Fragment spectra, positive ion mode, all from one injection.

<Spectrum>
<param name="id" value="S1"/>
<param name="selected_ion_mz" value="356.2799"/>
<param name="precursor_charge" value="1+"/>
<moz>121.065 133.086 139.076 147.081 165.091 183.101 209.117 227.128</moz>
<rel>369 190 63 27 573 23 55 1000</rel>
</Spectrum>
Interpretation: The ion is C20H38NO4+. Class: Benzene and substituted derivatives. Retention 6.4 min.
Peaks: 121.065 = C8H9O+; 139.076 = C8H11O2+; 165.091 = C10H13O2+ loss of C10H25NO2; 227.128 = C12H19O4+ loss of C8H19N

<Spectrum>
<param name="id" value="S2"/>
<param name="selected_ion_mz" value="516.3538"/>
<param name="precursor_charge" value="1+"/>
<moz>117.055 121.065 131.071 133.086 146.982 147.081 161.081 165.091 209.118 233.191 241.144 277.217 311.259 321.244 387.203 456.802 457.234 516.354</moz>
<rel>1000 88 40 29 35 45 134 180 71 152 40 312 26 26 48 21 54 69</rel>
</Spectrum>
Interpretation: C27H50NO8+; most likely C27H46O8 as [M+NH4]+. No structure assigned. Class: Benzene and substituted derivatives. Retention 6.4 min.
Peaks: 117.055 = C5H9O3+; 121.065 = C8H9O+; 131.071 = C6H11O3+; 147.081 = C10H11O+; 161.081 = C7H13O4+; 165.091 = C10H13O2+; 209.118 = C12H17O3+; 233.191 = C16H25O+; 277.217 = C18H29O2+; 387.203 = C19H31O8+ loss of C8H19N; 516.354 = C27H50NO8+ precursor
Structure candidates for C27H46O8 [M+NH4]+, most likely first: COC(=O)COCCOCCOCCOCCOCCOc1ccc(C(C)(C)CC(C)(C)C)cc1 (in silico) (23%); none of these (77%)

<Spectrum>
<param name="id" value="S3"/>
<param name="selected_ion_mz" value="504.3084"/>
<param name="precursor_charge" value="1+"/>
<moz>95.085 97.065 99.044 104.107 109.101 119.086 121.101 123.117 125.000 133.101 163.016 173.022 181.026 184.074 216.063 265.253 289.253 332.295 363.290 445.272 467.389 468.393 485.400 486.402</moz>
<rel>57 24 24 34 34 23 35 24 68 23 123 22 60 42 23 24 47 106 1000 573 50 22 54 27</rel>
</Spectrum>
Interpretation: Lipid: LPE 20:3 (C25H46NO7P, [M+H]+). Retention 7.5 min.
Peaks: 95.085 = C7H11+; 163.016 = C5H8O4P+; 181.026 = C5H10O5P+; 289.253 = C20H33O+; 332.295 = C22H38NO+ loss of C3H9O6P; 363.290 = C23H39O3+ loss of C2H8NO4P; 445.272 = C23H42O6P+ loss of C2H5NO

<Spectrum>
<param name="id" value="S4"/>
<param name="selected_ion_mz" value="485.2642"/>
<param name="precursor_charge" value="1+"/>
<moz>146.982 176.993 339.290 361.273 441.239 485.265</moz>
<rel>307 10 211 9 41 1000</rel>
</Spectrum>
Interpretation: C23H43NaO7P+; most likely C23H43O7P as [M+Na]+. No structure assigned. Class: Glycerophospholipids. Retention 7.8 min.
Peaks: 146.982 = C2H5NaO4P+; 339.290 = C21H39O3+ loss of C2H4NaO4P; 485.265 = C23H43NaO7P+ precursor
Structure candidates for C23H43O7P [M+Na]+, most likely first: CCCCCCCCC=CCCCCCCCC(=O)OCC(O)COP1(=O)OCCO1 (in silico) (17%); C=COP(=O)(O)OCC(O)COC(=O)CCCCCCCC=CCCCCCCCC (in silico) (3%); none of these (80%)

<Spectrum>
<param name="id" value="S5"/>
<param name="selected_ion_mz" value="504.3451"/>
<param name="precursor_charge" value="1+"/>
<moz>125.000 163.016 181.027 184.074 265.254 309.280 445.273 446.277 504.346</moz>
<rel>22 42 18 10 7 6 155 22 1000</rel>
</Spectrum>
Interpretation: The ion is C26H51NO6P+. Class: Glycerophospholipids. Retention 7.8 min.
Peaks: 125.000 = C2H6O4P+; 163.016 = C5H8O4P+; 181.027 = C5H10O5P+; 184.074 = C5H15NO4P+; 265.254 = C18H33O+; 445.273 = C23H42O6P+ loss of C3H9N; 504.346 = C26H51NO6P+ precursor

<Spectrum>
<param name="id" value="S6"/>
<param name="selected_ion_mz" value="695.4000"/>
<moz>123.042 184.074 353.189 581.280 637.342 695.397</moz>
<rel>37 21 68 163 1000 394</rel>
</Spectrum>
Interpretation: Not annotated. Retention 9.3 min.

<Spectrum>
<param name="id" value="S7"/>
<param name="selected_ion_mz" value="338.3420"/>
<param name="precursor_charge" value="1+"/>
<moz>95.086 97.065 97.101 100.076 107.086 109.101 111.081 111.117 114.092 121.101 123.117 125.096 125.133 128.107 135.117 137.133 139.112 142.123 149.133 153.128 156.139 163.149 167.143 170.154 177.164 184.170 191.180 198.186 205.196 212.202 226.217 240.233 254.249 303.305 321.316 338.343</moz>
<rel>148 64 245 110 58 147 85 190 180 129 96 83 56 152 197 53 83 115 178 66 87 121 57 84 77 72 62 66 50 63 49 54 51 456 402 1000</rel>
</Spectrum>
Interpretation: C22H44NO+; most likely C22H43NO as [M+H]+. No structure assigned. Class: Fatty Acyls. Retention 13.9 min.
Peaks: 95.086 = C7H11+; 97.065 = C6H9O+; 97.101 = C7H13+; 100.076 = C5H10NO+; 107.086 = C8H11+; 109.101 = C8H13+; 111.081 = C7H11O+; 111.117 = C8H15+; 114.092 = C6H12NO+; 121.101 = C9H13+; 123.117 = C9H15+; 125.096 = C8H13O+; 125.133 = C9H17+; 128.107 = C7H14NO+; 135.117 = C10H15+; 137.133 = C10H17+; 139.112 = C9H15O+ loss of C13H29N; 142.123 = C8H16NO+ loss of C14H28; 149.133 = C11H17+ loss of C11H27NO; 153.128 = C10H17O+ loss of C12H27N; 156.139 = C9H18NO+ loss of C13H26; 163.149 = C12H19+ loss of C10H25NO; 167.143 = C11H19O+ loss of C11H25N; 170.154 = C10H20NO+ loss of C12H24; 177.164 = C13H21+ loss of C9H23NO; 184.170 = C11H22NO+ loss of C11H22; 198.186 = C12H24NO+ loss of C10H20; 212.202 = C13H26NO+ loss of C9H18; 226.217 = C14H28NO+ loss of C8H16; 240.233 = C15H30NO+ loss of C7H14; 254.249 = C16H32NO+ loss of C6H12; 303.305 = C22H39+ loss of H2O + NH3; 321.316 = C22H41O+ loss of NH3; 338.343 = C22H44NO+ precursor

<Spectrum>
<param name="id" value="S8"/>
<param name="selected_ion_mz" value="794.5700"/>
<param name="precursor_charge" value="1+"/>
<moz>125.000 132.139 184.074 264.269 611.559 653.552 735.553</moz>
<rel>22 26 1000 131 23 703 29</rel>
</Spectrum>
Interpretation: The ion is C45H81NO8P+. Class: Glycerophospholipids. Retention 21.2 min.
Peaks: 184.074 = C5H15NO4P+; 264.269 = C18H34N+; 653.552 = C43H73O4+ loss of C2H8NO4P

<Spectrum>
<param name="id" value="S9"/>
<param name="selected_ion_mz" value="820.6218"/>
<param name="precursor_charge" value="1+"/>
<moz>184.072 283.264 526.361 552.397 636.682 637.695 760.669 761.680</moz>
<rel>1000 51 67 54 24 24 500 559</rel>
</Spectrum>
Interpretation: [M+H]+ of PC O-40:6, C48H86NO7P (rule-based lipid annotation). Only the total of carbons and double bonds is known. Retention 21.6 min.
Peaks: 184.072 = C9H12O4+•; 283.264 = C18H35O2+

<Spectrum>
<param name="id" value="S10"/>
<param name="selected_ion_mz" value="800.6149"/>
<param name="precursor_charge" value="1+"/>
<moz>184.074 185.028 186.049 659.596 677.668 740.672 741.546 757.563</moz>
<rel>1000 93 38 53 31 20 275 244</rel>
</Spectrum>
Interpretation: The ion is C45H87NO8P+. Class: Glycerophospholipids. Retention 21.8 min.
Peaks: 184.074 = C5H15NO4P+; 659.596 = C43H79O4+ loss of C2H8NO4P; 741.546 = C42H78O8P+ loss of C3H9N; 757.563 = C42H80NO8P+•

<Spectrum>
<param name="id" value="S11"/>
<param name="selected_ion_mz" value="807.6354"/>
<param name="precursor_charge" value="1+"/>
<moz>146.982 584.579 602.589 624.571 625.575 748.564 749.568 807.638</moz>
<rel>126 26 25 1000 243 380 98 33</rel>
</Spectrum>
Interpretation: Lipid SM 40:2;O2 (C45H89N2O6P, [M+Na]+); chains and positions are not fixed. Retention 22.2 min.
Peaks: 146.982 = C2H5NaO4P+; 748.564 = C42H80NNaO6P+ loss of C3H9N; 807.638 = C45H89N2NaO6P+ precursor

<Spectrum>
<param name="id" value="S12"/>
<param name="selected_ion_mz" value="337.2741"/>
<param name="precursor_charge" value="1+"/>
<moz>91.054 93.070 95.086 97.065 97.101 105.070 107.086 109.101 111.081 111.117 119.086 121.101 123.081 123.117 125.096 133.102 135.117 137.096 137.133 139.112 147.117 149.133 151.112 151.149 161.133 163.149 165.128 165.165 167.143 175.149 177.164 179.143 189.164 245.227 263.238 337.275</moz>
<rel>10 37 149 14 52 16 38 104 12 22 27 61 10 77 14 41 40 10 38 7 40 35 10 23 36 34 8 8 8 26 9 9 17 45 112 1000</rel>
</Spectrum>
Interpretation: The ion is C21H37O3+. Retention 22.5 min.
Peaks: 91.054 = C7H7+; 93.070 = C7H9+; 95.086 = C7H11+; 97.065 = C6H9O+; 97.101 = C7H13+; 105.070 = C8H9+; 107.086 = C8H11+; 109.101 = C8H13+; 111.081 = C7H11O+; 111.117 = C8H15+; 119.086 = C9H11+; 121.101 = C9H13+; 123.081 = C8H11O+; 123.117 = C9H15+; 125.096 = C8H13O+; 133.102 = C10H13+; 135.117 = C10H15+; 137.096 = C9H13O+; 137.133 = C10H17+; 139.112 = C9H15O+ loss of C12H22O2; 147.117 = C11H15+ loss of C10H22O3; 149.133 = C11H17+ loss of C10H20O3; 151.112 = C10H15O+ loss of C11H22O2; 151.149 = C11H19+ loss of C10H18O3; 161.133 = C12H17+ loss of C9H20O3; 163.149 = C12H19+ loss of C9H18O3; 165.128 = C11H17O+ loss of C10H20O2; 165.165 = C12H21+ loss of C9H16O3; 167.143 = C11H19O+ loss of C10H18O2; 175.149 = C13H19+ loss of C8H18O3; 177.164 = C13H21+ loss of C8H16O3; 179.143 = C12H19O+ loss of C9H18O2; 189.164 = C14H21+ loss of C7H16O3; 245.227 = C18H29+ loss of C3H8O3; 263.238 = C18H31O+ loss of C3H6O2; 337.275 = C21H37O3+ precursor

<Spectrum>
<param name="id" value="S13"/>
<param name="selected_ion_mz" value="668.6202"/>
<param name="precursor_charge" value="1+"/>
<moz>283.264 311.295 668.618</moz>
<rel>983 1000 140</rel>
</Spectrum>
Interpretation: Ion formula probably C41H82NO5+. Retention 23.8 min.
Peaks: 283.264 = C18H35O2+; 311.295 = C20H39O2+; 668.618 = C41H82NO5+ precursor

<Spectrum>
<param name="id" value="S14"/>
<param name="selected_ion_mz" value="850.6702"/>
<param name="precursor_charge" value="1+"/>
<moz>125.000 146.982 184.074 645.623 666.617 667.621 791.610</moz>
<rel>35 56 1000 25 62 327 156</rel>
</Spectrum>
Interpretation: Lipid PC O-42:5 (C50H92NO7P, [M+H]+); chains and positions are not fixed. Retention 23.9 min.
Peaks: 184.074 = C5H15NO4P+; 666.617 = C45H80NO2+ loss of C5H13O5P

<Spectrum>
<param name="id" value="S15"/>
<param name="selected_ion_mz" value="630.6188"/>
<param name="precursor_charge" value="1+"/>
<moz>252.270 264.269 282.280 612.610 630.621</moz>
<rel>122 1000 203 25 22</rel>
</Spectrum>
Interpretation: ceramide; Cer 18:1;O2/24:1; C42H81NO3; [M+H-H2O]+. Retention 24.4 min.
Peaks: 252.270 = C17H34N+; 264.269 = C18H34N+; 282.280 = C18H36NO+; 630.621 = C42H80NO2+ precursor

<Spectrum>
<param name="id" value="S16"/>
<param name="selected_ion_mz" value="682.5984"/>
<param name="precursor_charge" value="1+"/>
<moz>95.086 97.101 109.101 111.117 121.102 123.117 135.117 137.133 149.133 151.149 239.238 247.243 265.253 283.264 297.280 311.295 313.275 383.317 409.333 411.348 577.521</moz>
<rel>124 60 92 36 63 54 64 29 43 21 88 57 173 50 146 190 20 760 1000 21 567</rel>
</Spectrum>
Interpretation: C41H80NO6+; most likely C41H76O6 as [M+NH4]+. No structure assigned. Class: Glycerolipids. Retention 24.8 min.
Peaks: 95.086 = C7H11+; 97.101 = C7H13+; 109.101 = C8H13+; 121.102 = C9H13+; 123.117 = C9H15+; 135.117 = C10H15+; 149.133 = C11H17+; 239.238 = C16H31O+; 247.243 = C18H31+; 265.253 = C18H33O+; 283.264 = C18H35O2+; 297.280 = C19H37O2+; 311.295 = C20H39O2+; 383.317 = C23H43O4+; 409.333 = C25H45O4+; 577.521 = C37H69O4+ loss of C4H11NO2

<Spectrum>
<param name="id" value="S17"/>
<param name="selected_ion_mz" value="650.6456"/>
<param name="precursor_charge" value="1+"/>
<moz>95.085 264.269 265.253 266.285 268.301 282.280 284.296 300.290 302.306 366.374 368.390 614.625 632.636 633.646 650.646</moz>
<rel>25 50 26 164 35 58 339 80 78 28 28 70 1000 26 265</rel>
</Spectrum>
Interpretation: The ion is C42H84NO3+. Class: Sphingolipids. Retention 24.8 min.
Peaks: 264.269 = C18H34N+; 266.285 = C18H36N+; 282.280 = C18H36NO+; 284.296 = C18H38NO+; 300.290 = C18H38NO2+; 302.306 = C18H40NO2+; 614.625 = C42H80NO+ loss of 2 H2O; 632.636 = C42H82NO2+ loss of H2O; 650.646 = C42H84NO3+ precursor

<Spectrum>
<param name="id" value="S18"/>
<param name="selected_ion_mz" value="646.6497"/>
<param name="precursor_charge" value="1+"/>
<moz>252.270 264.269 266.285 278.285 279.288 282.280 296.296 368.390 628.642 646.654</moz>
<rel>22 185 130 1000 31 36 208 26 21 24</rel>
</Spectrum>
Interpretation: The ion is C43H84NO2+. Class: Sphingolipids. Retention 25.5 min.
Peaks: 264.269 = C18H34N+; 266.285 = C18H36N+; 278.285 = C19H36N+; 296.296 = C19H38NO+; 646.654 = C43H84NO2+ precursor

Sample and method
MS platform: LTQ Velos ETD
Study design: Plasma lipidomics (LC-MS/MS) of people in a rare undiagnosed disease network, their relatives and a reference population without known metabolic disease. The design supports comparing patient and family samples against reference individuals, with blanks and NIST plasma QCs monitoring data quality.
Method: LC-MS/MS lipidomics positive mode
Run type: pooled QC
Data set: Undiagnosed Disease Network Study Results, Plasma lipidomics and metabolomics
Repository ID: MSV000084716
